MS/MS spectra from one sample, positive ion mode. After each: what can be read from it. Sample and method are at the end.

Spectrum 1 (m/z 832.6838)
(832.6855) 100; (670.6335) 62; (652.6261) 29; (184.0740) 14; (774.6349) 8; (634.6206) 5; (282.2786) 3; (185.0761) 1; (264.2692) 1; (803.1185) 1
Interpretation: Composition C47H94NO10+; not identified further. Likely class: Sphingolipids. Observed at 468 s.
Fragment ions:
184.0740: C9H12O4+•
282.2786: C18H36NO+
652.6261: C41H82NO4+ loss of C6H12O6
670.6335: C41H84NO5+ loss of C6H10O5
832.6855: C47H94NO10+ precursor

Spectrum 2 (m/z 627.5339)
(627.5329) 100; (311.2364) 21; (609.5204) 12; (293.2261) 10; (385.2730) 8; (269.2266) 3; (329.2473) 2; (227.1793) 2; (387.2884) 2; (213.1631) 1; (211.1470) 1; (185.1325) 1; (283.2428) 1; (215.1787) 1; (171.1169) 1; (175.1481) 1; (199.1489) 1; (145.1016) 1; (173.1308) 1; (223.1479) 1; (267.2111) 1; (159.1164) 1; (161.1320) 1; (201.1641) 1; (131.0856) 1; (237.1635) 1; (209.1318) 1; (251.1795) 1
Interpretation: Composition C41H71O4+; not identified further. Likely class: Glycerolipids. Observed at 474 s.
Fragment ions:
131.0856: C10H11+
145.1016: C11H13+
159.1164: C12H15+
161.1320: C12H17+
171.1169: C13H15+
175.1481: C13H19+
185.1325: C14H17+
199.1489: C15H19+
201.1641: C15H21+
209.1318: C16H17+
213.1631: C16H21+
215.1787: C16H23+
223.1479: C17H19+
227.1793: C17H23+
237.1635: C18H21+
251.1795: C19H23+
267.2111: C20H27+
269.2266: C20H29+
283.2428: C21H31+
293.2261: C22H29+
311.2364: C22H31O+
329.2473: C22H33O2+
385.2730: C25H37O3+
387.2884: C25H39O3+
627.5329: C41H71O4+ precursor

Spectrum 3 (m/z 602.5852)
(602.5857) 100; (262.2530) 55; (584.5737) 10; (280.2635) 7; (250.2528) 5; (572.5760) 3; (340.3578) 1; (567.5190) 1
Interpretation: Composition C40H76NO2+; not identified further. Observed at 485 s.
Fragment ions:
250.2528: C17H32N+
262.2530: C18H32N+
280.2635: C18H34NO+
572.5760: C39H74NO+ loss of CH2O
602.5857: C40H76NO2+ precursor

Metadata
Species: Mus musculus
Sample: genotype: db/db; health: diabetic; material: kidney; enos background: +/+
Project: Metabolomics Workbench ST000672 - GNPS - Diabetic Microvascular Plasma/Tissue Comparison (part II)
